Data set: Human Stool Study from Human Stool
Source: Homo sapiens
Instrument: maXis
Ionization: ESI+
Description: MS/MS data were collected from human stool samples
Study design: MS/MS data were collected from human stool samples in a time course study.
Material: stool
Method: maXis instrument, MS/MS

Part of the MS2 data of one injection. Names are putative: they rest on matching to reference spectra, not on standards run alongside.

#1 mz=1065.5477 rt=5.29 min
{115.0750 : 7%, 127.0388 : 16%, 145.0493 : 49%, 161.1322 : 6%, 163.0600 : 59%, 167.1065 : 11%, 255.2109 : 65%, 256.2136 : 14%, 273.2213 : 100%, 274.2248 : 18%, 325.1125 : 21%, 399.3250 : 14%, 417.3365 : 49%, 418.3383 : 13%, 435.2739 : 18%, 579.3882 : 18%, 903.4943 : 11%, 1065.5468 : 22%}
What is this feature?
Ion formula C51H85O23+; adduct and structure open. Class: Steroids and steroid derivatives. Confidence 1.00.
Annotated peaks: 115.0750: C6H11O2+ | 127.0388: C6H7O3+ | 145.0493: C6H9O4+ | 161.1322: C12H17+ | 163.0600: C6H11O5+ | 167.1065: C10H15O2+ | 255.2109: C19H27+ | 273.2213: C19H29O+ | 325.1125: C12H21O10+ | 399.3250: C27H43O2+ | 417.3365: C27H45O3+ | 435.2739: C25H39O6+ | 903.4943: C45H75O18+ | 1065.5468: C51H85O23+ precursor

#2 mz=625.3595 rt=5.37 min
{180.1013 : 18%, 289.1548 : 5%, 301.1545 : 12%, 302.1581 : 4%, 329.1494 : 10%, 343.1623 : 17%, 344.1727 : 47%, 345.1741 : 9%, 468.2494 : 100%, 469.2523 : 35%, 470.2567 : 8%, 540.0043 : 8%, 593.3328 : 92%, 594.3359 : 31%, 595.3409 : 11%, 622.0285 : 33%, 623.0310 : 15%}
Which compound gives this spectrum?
Ion C34H49N4O7+, likely [M+H]+ of C34H48N4O7; structure open. Class: Tetrapyrroles and derivatives. Confidence 0.93.
Annotated peaks: 180.1013: C10H14NO2+ | 289.1548: C16H21N2O3+ | 301.1545: C17H21N2O3+ | 329.1494: C18H21N2O4+ | 344.1727: C19H24N2O4+• | 593.3328: C33H45N4O6+

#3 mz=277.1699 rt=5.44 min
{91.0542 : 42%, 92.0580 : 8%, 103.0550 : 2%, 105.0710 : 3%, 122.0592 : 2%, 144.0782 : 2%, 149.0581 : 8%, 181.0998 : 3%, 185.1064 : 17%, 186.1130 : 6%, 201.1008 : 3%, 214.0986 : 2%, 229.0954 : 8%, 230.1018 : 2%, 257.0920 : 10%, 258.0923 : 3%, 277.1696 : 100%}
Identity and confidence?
Ion formula C19H21N2+; adduct and structure open. Confidence 0.96.
Annotated peaks: 91.0542: C7H7+ | 103.0550: C8H7+ | 105.0710: C8H9+ | 181.0998: C14H13+ | 185.1064: C12H13N2+ | 277.1696: C19H21N2+ precursor

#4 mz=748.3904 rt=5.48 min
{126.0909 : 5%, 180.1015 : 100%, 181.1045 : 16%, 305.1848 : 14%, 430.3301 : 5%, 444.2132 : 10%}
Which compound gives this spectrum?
Formula C42H47F2N9O2 ([M+H]+), rings plus double bonds: 23. No structure assigned.
Annotated peaks: 126.0909: C7H12NO+

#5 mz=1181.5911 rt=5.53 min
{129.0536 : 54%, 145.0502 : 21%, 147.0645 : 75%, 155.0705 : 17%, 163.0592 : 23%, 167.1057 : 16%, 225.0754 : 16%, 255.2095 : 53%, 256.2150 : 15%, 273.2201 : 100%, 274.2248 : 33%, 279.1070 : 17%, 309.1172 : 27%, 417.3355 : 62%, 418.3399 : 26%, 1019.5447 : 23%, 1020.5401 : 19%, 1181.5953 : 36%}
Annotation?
Ion formula C56H93O26+; adduct and structure open. Class: Steroids and steroid derivatives. Confidence 0.99.
Annotated peaks: 129.0536: C6H9O3+ | 145.0502: C6H9O4+ | 147.0645: C6H11O4+ | 155.0705: C8H11O3+ | 163.0592: C6H11O5+ | 167.1057: C10H15O2+ | 225.0754: C11H13O5+ | 255.2095: C19H27+ | 273.2201: C19H29O+ | 279.1070: C11H19O8+ | 309.1172: C12H21O9+ | 417.3355: C27H45O3+ | 1020.5401: C46H84O24+• | 1181.5953: C56H93O26+ precursor

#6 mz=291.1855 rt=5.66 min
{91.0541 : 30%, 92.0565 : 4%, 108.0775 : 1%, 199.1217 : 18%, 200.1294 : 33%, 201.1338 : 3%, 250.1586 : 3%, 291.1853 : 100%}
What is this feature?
Ion formula C20H23N2+; adduct and structure open. Confidence 0.99.
Structure candidates for C20H23N2 [M]+, most likely first: 0.30 1,3-dibenzyl-2,4,5-trimethyl-1H-imidazol-3-ium, Cc1c(C)[n+](Cc2ccccc2)c(C)n1Cc1ccccc1 | 0.70 not listed
Annotated peaks: 91.0541: C7H7+ | 199.1217: C13H15N2+ | 200.1294: C13H16N2+• | 250.1586: C18H20N+ | 291.1853: C20H23N2+ precursor

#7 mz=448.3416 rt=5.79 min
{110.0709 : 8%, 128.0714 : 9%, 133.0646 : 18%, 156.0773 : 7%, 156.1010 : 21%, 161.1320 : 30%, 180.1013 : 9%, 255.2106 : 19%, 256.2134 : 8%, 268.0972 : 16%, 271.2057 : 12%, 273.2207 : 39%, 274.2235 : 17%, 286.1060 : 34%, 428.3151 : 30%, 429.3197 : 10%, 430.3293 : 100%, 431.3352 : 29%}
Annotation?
Ion formula C27H46NO4+; adduct and structure open. Class: Steroids and steroid derivatives. Confidence 1.00.
Annotated peaks: 128.0714: C6H10NO2+ | 133.0646: C9H9O+ | 156.1010: C8H14NO2+ | 161.1320: C12H17+ | 180.1013: C10H14NO2+ | 255.2106: C19H27+ | 271.2057: C19H27O+ | 273.2207: C19H29O+ | 430.3293: C27H44NO3+

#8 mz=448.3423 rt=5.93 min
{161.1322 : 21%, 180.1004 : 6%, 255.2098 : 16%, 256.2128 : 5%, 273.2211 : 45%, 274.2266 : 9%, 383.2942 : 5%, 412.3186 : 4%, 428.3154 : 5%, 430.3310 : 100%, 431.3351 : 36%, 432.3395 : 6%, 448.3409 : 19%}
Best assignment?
Ion formula C27H46NO4+; adduct and structure open. Class: Steroids and steroid derivatives. Confidence 1.00.
Annotated peaks: 161.1322: C12H17+ | 180.1004: C10H14NO2+ | 255.2098: C19H27+ | 273.2211: C19H29O+ | 383.2942: C26H39O2+ | 412.3186: C27H42NO2+ | 430.3310: C27H44NO3+ | 448.3409: C27H46NO4+ precursor

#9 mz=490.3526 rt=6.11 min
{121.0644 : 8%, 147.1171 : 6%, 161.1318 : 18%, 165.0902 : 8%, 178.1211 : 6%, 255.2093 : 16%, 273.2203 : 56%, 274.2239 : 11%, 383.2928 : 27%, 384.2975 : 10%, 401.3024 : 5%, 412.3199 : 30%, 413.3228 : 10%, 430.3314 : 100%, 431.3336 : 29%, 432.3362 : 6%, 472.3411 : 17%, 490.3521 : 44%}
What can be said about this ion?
Ion C29H48NO5+, likely [M+H]+ of C29H47NO5; structure open. Class: Steroids and steroid derivatives. Confidence 0.94.
Structure candidates for C29H47NO5 [M+H]+, most likely first: 0.15 CC(=O)OC1CC(CO)CNC12OC1CC3C4CCC5CC(O)CCC5(C)C4CCC3(C)C1C2C (in silico) | 0.03 CC(=O)OC1CCC2(C)C(CCC3C2CCC2(C)C3CC3OC4(NCC(CO)CC4O)C(C)C32)C1 (in silico) | 0.82 not listed
Annotated peaks: 121.0644: C8H9O+ | 147.1171: C11H15+ | 161.1318: C12H17+ | 165.0902: C10H13O2+ | 178.1211: C11H16NO+ | 255.2093: C19H27+ | 273.2203: C19H29O+ | 383.2928: C26H39O2+ | 401.3024: C26H41O3+ | 412.3199: C27H42NO2+ | 430.3314: C27H44NO3+ | 472.3411: C29H46NO4+ | 490.3521: C29H48NO5+ precursor

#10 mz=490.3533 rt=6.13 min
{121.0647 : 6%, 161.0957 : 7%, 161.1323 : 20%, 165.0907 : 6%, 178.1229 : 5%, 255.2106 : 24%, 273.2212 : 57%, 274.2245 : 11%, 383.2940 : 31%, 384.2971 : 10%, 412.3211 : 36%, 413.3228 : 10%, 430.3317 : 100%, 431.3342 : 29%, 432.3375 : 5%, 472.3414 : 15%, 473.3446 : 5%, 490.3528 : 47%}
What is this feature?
Ion C29H48NO5+, likely [M+H]+ of C29H47NO5; structure open. Class: Steroids and steroid derivatives. Confidence 0.94.
Structure candidates for C29H47NO5 [M+H]+, most likely first: 0.15 CC(=O)OC1CC(CO)CNC12OC1CC3C4CCC5CC(O)CCC5(C)C4CCC3(C)C1C2C (in silico) | 0.03 CC(=O)OC1CCC2(C)C(CCC3C2CCC2(C)C3CC3OC4(NCC(CO)CC4O)C(C)C32)C1 (in silico) | 0.82 not listed
Annotated peaks: 121.0647: C8H9O+ | 161.0957: C11H13O+ | 161.1323: C12H17+ | 165.0907: C10H13O2+ | 178.1229: C11H16NO+ | 255.2106: C19H27+ | 273.2212: C19H29O+ | 383.2940: C26H39O2+ | 412.3211: C27H42NO2+ | 430.3317: C27H44NO3+ | 472.3414: C29H46NO4+ | 490.3528: C29H48NO5+ precursor

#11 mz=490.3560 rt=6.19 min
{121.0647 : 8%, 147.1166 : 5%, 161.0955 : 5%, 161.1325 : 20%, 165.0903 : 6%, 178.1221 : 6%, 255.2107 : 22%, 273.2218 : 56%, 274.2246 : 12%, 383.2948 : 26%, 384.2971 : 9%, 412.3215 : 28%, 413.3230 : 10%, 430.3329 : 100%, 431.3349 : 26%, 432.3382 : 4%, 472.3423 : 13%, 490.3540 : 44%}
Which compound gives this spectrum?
Ion C29H48NO5+, likely [M+H]+ of C29H47NO5; structure open. Class: Steroids and steroid derivatives. Confidence 0.94.
Structure candidates for C29H47NO5 [M+H]+, most likely first: 0.15 CC(=O)OC1CC(CO)CNC12OC1CC3C4CCC5CC(O)CCC5(C)C4CCC3(C)C1C2C (in silico) | 0.03 CC(=O)OC1CCC2(C)C(CCC3C2CCC2(C)C3CC3OC4(NCC(CO)CC4O)C(C)C32)C1 (in silico) | 0.82 not listed
Annotated peaks: 121.0647: C8H9O+ | 147.1166: C11H15+ | 161.0955: C11H13O+ | 161.1325: C12H17+ | 165.0903: C10H13O2+ | 178.1221: C11H16NO+ | 255.2107: C19H27+ | 273.2218: C19H29O+ | 383.2948: C26H39O2+ | 412.3215: C27H42NO2+ | 430.3329: C27H44NO3+ | 472.3423: C29H46NO4+ | 490.3540: C29H48NO5+ precursor

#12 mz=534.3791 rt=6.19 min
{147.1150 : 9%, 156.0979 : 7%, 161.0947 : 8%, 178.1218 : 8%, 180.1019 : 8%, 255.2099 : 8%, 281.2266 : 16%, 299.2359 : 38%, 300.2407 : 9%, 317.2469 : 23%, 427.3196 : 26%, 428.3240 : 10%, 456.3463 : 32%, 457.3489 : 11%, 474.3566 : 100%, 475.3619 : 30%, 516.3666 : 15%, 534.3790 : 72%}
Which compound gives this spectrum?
Best ion formula, uncertain: C31H52NO6+. Confidence 0.73.
Annotated peaks: 161.0947: C11H13O+ | 178.1218: C11H16NO+ | 180.1019: C10H14NO2+ | 255.2099: C19H27+ | 281.2266: C21H29+ | 299.2359: C21H31O+ | 317.2469: C21H33O2+ | 427.3196: C28H43O3+ | 456.3463: C29H46NO3+ | 474.3566: C29H48NO4+ | 516.3666: C31H50NO5+ | 534.3790: C31H52NO6+ precursor

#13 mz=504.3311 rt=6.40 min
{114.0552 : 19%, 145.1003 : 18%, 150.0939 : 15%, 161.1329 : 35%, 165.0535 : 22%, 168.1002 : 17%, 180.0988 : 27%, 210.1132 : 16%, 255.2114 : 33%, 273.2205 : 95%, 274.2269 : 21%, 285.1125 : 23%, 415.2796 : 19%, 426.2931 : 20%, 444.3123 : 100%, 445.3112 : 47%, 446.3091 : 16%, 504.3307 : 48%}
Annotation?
Ion C29H46NO6+, likely [M+H]+ of C29H45NO6; structure open. Class: Steroids and steroid derivatives. Confidence 0.90.
Structure candidates for C29H45NO6 [M+H]+, most likely first: 0.11 CC(=O)OC1CC(C(=O)O)CNC12OC1CC3C4CCC5CC(O)CCC5(C)C4CCC3(C)C1C2C (in silico) | 0.89 not listed
Annotated peaks: 114.0552: C5H8NO2+ | 145.1003: C11H13+ | 161.1329: C12H17+ | 165.0535: C9H9O3+ | 210.1132: C11H16NO3+ | 255.2114: C19H27+ | 273.2205: C19H29O+ | 274.2269: C19H30O+• | 444.3123: C27H42NO4+ | 504.3307: C29H46NO6+ precursor

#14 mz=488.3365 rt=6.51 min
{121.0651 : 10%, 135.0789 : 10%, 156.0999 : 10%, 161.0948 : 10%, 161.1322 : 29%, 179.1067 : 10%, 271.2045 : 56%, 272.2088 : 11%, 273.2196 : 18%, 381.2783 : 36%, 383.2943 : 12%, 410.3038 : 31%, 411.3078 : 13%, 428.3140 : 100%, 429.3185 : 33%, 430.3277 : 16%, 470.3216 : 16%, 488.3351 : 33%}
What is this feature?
Ion C29H46NO5+, likely [M+H]+ of C29H45NO5; structure open. Class: Steroids and steroid derivatives. Confidence 0.96.
Annotated peaks: 121.0651: C8H9O+ | 161.0948: C11H13O+ | 161.1322: C12H17+ | 179.1067: C11H15O2+ | 271.2045: C19H27O+ | 273.2196: C19H29O+ | 381.2783: C26H37O2+ | 383.2943: C26H39O2+ | 410.3038: C27H40NO2+ | 428.3140: C27H42NO3+ | 488.3351: C29H46NO5+ precursor

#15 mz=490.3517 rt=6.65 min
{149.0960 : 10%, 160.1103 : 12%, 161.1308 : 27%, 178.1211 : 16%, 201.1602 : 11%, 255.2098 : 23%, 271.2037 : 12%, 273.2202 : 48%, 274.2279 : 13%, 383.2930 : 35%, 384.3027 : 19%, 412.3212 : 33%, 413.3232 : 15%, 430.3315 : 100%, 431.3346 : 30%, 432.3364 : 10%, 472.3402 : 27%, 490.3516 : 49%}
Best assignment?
Ion C29H48NO5+, likely [M+H]+ of C29H47NO5; structure open. Class: Steroids and steroid derivatives. Confidence 0.91.
Structure candidates for C29H47NO5 [M+H]+, most likely first: 0.15 CC(=O)OC1CC(CO)CNC12OC1CC3C4CCC5CC(O)CCC5(C)C4CCC3(C)C1C2C (in silico) | 0.03 CC(=O)OC1CCC2(C)C(CCC3C2CCC2(C)C3CC3OC4(NCC(CO)CC4O)C(C)C32)C1 (in silico) | 0.82 not listed
Annotated peaks: 149.0960: C10H13O+ | 178.1211: C11H16NO+ | 255.2098: C19H27+ | 271.2037: C19H27O+ | 273.2202: C19H29O+ | 274.2279: C19H30O+• | 383.2930: C26H39O2+ | 384.3027: C26H40O2+• | 412.3212: C27H42NO2+ | 430.3315: C27H44NO3+ | 472.3402: C29H46NO4+ | 490.3516: C29H48NO5+ precursor

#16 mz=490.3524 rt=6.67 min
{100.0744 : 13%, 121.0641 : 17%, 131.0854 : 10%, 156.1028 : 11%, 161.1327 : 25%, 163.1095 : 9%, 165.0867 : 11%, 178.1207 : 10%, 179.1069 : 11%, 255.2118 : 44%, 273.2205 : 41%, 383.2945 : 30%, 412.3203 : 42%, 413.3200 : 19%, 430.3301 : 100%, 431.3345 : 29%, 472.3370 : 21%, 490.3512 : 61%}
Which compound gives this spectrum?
Ion C29H48NO5+, likely [M+H]+ of C29H47NO5; structure open. Class: Steroids and steroid derivatives. Confidence 0.91.
Structure candidates for C29H47NO5 [M+H]+, most likely first: 0.15 CC(=O)OC1CC(CO)CNC12OC1CC3C4CCC5CC(O)CCC5(C)C4CCC3(C)C1C2C (in silico) | 0.03 CC(=O)OC1CCC2(C)C(CCC3C2CCC2(C)C3CC3OC4(NCC(CO)CC4O)C(C)C32)C1 (in silico) | 0.82 not listed
Annotated peaks: 100.0744: C5H10NO+ | 121.0641: C8H9O+ | 131.0854: C10H11+ | 156.1028: C8H14NO2+ | 161.1327: C12H17+ | 179.1069: C11H15O2+ | 255.2118: C19H27+ | 273.2205: C19H29O+ | 383.2945: C26H39O2+ | 412.3203: C27H42NO2+ | 430.3301: C27H44NO3+ | 490.3512: C29H48NO5+ precursor

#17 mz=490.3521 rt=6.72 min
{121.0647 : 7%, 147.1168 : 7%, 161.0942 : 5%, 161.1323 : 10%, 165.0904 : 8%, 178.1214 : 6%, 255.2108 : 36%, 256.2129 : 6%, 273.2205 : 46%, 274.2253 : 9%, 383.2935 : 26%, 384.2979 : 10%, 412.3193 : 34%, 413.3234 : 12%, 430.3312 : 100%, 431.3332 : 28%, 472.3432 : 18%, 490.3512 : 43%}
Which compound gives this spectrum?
Ion C29H48NO5+, likely [M+H]+ of C29H47NO5; structure open. Class: Steroids and steroid derivatives. Confidence 0.94.
Structure candidates for C29H47NO5 [M+H]+, most likely first: 0.15 CC(=O)OC1CC(CO)CNC12OC1CC3C4CCC5CC(O)CCC5(C)C4CCC3(C)C1C2C (in silico) | 0.03 CC(=O)OC1CCC2(C)C(CCC3C2CCC2(C)C3CC3OC4(NCC(CO)CC4O)C(C)C32)C1 (in silico) | 0.82 not listed
Annotated peaks: 121.0647: C8H9O+ | 147.1168: C11H15+ | 161.1323: C12H17+ | 165.0904: C10H13O2+ | 178.1214: C11H16NO+ | 255.2108: C19H27+ | 273.2205: C19H29O+ | 383.2935: C26H39O2+ | 412.3193: C27H42NO2+ | 430.3312: C27H44NO3+ | 472.3432: C29H46NO4+ | 490.3512: C29H48NO5+ precursor

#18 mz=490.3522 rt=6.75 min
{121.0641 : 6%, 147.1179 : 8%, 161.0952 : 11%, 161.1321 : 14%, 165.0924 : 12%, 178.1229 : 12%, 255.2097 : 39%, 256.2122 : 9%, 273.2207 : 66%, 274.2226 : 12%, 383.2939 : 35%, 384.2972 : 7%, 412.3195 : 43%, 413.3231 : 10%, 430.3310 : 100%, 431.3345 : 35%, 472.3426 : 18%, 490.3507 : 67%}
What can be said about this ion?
Ion C29H48NO5+, likely [M+H]+ of C29H47NO5; structure open. Class: Steroids and steroid derivatives. Confidence 0.94.
Structure candidates for C29H47NO5 [M+H]+, most likely first: 0.15 CC(=O)OC1CC(CO)CNC12OC1CC3C4CCC5CC(O)CCC5(C)C4CCC3(C)C1C2C (in silico) | 0.03 CC(=O)OC1CCC2(C)C(CCC3C2CCC2(C)C3CC3OC4(NCC(CO)CC4O)C(C)C32)C1 (in silico) | 0.82 not listed
Annotated peaks: 121.0641: C8H9O+ | 147.1179: C11H15+ | 161.0952: C11H13O+ | 161.1321: C12H17+ | 178.1229: C11H16NO+ | 255.2097: C19H27+ | 273.2207: C19H29O+ | 383.2939: C26H39O2+ | 412.3195: C27H42NO2+ | 430.3310: C27H44NO3+ | 472.3426: C29H46NO4+ | 490.3507: C29H48NO5+ precursor

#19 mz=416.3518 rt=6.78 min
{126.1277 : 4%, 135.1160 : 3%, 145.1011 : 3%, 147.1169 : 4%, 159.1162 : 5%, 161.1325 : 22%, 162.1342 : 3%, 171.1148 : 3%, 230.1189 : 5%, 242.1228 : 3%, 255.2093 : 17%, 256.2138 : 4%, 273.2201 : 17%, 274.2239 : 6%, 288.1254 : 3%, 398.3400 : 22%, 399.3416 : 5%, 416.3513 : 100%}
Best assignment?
Tentative: Tomatidine (C27H45NO2, [M+H]+), CC1CCC2(NC1)OC1CC3C4CCC5CC(O)CCC5(C)C4CCC3(C)C1C2C, or a close isomer. Compound class: Steroids and steroid derivatives.
Annotated peaks: 126.1277: C8H16N+ | 135.1160: C10H15+ | 145.1011: C11H13+ | 147.1169: C11H15+ | 159.1162: C12H15+ | 161.1325: C12H17+ | 255.2093: C19H27+ | 273.2201: C19H29O+ | 398.3400: C27H44NO+ | 416.3513: C27H46NO2+ precursor

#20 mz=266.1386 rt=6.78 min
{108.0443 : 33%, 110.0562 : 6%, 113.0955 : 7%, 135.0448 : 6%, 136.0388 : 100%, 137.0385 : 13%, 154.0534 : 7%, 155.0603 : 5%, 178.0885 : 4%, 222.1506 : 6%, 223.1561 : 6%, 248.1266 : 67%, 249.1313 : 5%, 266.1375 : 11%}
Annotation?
Ion formula C14H20NO4+; adduct and structure open. Class: Benzene and substituted derivatives. Confidence 1.00.
Annotated peaks: 108.0443: C6H6NO+ | 113.0955: C7H13O+ | 135.0448: C8H7O2+ | 136.0388: C7H6NO2+ | 248.1266: C14H18NO3+ | 266.1375: C14H20NO4+ precursor

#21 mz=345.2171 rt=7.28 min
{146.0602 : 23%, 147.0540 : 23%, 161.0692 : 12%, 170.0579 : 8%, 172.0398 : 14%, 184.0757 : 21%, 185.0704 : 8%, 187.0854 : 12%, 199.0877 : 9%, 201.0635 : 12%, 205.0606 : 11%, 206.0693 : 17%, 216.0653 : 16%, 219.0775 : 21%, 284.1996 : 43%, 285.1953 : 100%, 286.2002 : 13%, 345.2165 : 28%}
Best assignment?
Ion C20H29N2O3+, likely [M+H]+ of C20H28N2O3; structure open. Confidence 0.83.
Annotated peaks: 146.0602: C9H8NO+ | 147.0540: C8H7N2O+ | 172.0398: C10H6NO2+ | 184.0757: C12H10NO+ | 185.0704: C11H9N2O+ | 187.0854: C11H11N2O+ | 199.0877: C12H11N2O+ | 205.0606: C10H9N2O3+ | 206.0693: C10H10N2O3+• | 216.0653: C12H10NO3+ | 219.0775: C11H11N2O3+ | 284.1996: C19H26NO+ | 285.1953: C18H25N2O+ | 345.2165: C20H29N2O3+ precursor

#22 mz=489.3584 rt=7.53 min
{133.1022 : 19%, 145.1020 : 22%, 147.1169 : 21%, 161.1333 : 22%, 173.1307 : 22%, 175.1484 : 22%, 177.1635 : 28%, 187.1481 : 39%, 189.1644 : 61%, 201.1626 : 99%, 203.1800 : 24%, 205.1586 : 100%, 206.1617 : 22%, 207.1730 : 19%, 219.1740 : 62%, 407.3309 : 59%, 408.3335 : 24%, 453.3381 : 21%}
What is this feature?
Level 3: C30H48O5 | [M+H]+ | euscaphic acid or isomer | CC1CCC2(C(=O)O)CCC3(C)C(=CCC4C5(C)CC(O)C(O)C(C)(C)C5CCC43C)C2C1(C)O. (Prenol lipids).
Annotated peaks: 133.1022: C10H13+ | 145.1020: C11H13+ | 147.1169: C11H15+ | 161.1333: C12H17+ | 175.1484: C13H19+ | 177.1635: C13H21+ | 187.1481: C14H19+ | 189.1644: C14H21+ | 201.1626: C15H21+ | 205.1586: C14H21O+ | 207.1730: C14H23O+ | 219.1740: C15H23O+ | 407.3309: C29H43O+ | 453.3381: C30H45O3+

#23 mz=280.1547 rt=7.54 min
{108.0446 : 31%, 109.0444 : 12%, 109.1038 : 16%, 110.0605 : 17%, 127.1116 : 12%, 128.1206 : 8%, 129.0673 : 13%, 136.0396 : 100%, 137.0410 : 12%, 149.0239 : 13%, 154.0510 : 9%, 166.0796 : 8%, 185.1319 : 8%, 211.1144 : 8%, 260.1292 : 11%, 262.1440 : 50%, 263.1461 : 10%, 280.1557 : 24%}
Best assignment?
Ion formula C15H22NO4+; adduct and structure open. Class: Benzene and substituted derivatives. Confidence 1.00.
Annotated peaks: 108.0446: C6H6NO+ | 110.0605: C6H8NO+ | 127.1116: C8H15O+ | 136.0396: C7H6NO2+ | 149.0239: C8H5O3+ | 185.1319: C14H17+ | 262.1440: C15H20NO3+ | 280.1557: C15H22NO4+ precursor

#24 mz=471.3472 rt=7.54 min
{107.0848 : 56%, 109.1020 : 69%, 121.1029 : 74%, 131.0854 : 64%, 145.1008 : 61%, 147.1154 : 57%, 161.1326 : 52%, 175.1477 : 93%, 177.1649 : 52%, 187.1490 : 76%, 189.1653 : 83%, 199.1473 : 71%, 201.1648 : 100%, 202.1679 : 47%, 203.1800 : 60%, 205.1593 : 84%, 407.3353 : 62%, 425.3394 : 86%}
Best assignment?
Ion formula C30H47O4+; adduct and structure open. Class: Prenol lipids. Confidence 1.00.
Structure candidates, most likely first: 0.30 euscaphic acid, CC1CCC2(C(=O)O)CCC3(C)C(=CCC4C5(C)CC(O)C(O)C(C)(C)C5CCC43C)C2C1(C)O as [M+H-H2O]+ | 0.04 Goreishic acid I, CC1=C2C3=CCC4C5(C)CC(O)C(O)C(C)(C)C5CCC4(C)C3(C)CCC2(C(=O)O)CCC1C as [M+H]+ | 0.03 3-Oxopomolic acid, CC1CCC2(C(=O)O)CCC3(C)C(=CCC4C5(C)CCC(=O)C(C)(C)C5CCC43C)C2C1(C)O as [M+H]+ | 0.63 not listed
Annotated peaks: 107.0848: C8H11+ | 109.1020: C8H13+ | 131.0854: C10H11+ | 145.1008: C11H13+ | 147.1154: C11H15+ | 161.1326: C12H17+ | 175.1477: C13H19+ | 177.1649: C13H21+ | 187.1490: C14H19+ | 199.1473: C15H19+ | 201.1648: C15H21+ | 203.1800: C15H23+ | 205.1593: C14H21O+ | 425.3394: C29H45O2+

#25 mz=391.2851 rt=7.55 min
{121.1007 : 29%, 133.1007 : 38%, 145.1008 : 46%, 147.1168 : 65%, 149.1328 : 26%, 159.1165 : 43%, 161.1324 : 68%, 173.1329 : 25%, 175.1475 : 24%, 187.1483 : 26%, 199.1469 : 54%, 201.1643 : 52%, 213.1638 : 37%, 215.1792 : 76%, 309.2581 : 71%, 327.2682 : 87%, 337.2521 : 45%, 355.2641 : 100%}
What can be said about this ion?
[M+H]+ of 12-Ketolithocholic acid (C24H38O4); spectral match. CC(CCC(=O)O)C1CCC2C3CCC4CC(O)CCC4(C)C3CC(=O)C12C. Class: Lipids and lipid-like molecules / Steroids and steroid derivatives.
Annotated peaks: 121.1007: C9H13+ | 133.1007: C10H13+ | 145.1008: C11H13+ | 147.1168: C11H15+ | 149.1328: C11H17+ | 159.1165: C12H15+ | 161.1324: C12H17+ | 173.1329: C13H17+ | 175.1475: C13H19+ | 187.1483: C14H19+ | 199.1469: C15H19+ | 201.1643: C15H21+ | 213.1638: C16H21+ | 215.1792: C16H23+ | 309.2581: C23H33+ | 327.2682: C23H35O+ | 337.2521: C24H33O+ | 355.2641: C24H35O2+

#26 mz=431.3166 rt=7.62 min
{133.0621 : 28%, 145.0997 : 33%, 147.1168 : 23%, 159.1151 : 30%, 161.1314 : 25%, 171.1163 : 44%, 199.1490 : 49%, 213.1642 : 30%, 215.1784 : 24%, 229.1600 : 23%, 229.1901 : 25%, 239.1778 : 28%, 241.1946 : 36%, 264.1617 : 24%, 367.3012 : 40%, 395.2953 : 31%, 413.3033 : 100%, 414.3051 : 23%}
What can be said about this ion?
Ion formula C27H43O4+; adduct and structure open. Class: Steroids and steroid derivatives. Confidence 0.99.
Annotated peaks: 147.1168: C11H15+ | 161.1314: C12H17+ | 171.1163: C13H15+ | 199.1490: C15H19+ | 213.1642: C16H21+ | 215.1784: C16H23+ | 229.1600: C16H21O+ | 239.1778: C18H23+ | 241.1946: C18H25+ | 367.3012: C26H39O+ | 395.2953: C27H39O2+ | 413.3033: C27H41O3+

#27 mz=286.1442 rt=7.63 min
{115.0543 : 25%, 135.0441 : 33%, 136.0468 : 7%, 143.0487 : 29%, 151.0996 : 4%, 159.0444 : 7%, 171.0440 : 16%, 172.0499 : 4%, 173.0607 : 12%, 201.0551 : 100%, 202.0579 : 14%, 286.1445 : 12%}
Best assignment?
Level 3: C17H19NO3 | [M+H]+ | Piperine or isomer | O=C(C=CC=Cc1ccc2c(c1)OCO2)N1CCCCC1. Belongs to Alkaloids and derivatives.
Annotated peaks: 115.0543: C9H7+ | 135.0441: C8H7O2+ | 143.0487: C10H7O+ | 159.0444: C10H7O2+ | 171.0440: C11H7O2+ | 173.0607: C11H9O2+ | 201.0551: C12H9O3+ | 286.1445: C17H20NO3+ precursor

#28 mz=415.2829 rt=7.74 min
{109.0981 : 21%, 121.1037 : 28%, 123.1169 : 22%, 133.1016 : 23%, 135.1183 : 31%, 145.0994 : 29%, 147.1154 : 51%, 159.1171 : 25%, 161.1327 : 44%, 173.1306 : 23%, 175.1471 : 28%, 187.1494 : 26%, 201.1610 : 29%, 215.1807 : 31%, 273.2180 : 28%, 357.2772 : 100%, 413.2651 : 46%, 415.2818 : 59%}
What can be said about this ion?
Ion formula C24H40NaO4+; adduct and structure open. Class: Steroids and steroid derivatives. Confidence 1.00.
Annotated peaks: 123.1169: C9H15+ | 133.1016: C10H13+ | 159.1171: C12H15+ | 161.1327: C12H17+ | 175.1471: C13H19+ | 215.1807: C16H23+ | 273.2180: C17H30NaO+ | 415.2818: C24H40NaO4+ precursor

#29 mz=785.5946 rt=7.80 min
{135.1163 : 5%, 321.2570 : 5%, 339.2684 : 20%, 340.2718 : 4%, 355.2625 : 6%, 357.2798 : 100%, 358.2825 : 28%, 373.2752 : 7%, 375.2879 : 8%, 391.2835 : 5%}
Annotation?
Ion formula C48H81O8+; adduct and structure open. Class: Steroids and steroid derivatives. Confidence 1.00.
Structure candidates for C24H40O4 [2M+H]+, most likely first: 0.30 ChenoDeoxyCholic acid, CC(CCC(=O)O)C1CCC2C3C(O)CC4CC(O)CCC4(C)C3CCC12C | 0.06 Hyodeoxycholic acid, CC(CCC(=O)O)C1CCC2C3CC(O)C4CC(O)CCC4(C)C3CCC12C | 0.64 not listed
Annotated peaks: 135.1163: C10H15+ | 321.2570: C24H33+ | 339.2684: C24H35O+ | 355.2625: C24H35O2+ | 357.2798: C24H37O2+ | 373.2752: C24H37O3+ | 375.2879: C24H39O3+ | 391.2835: C24H39O4+
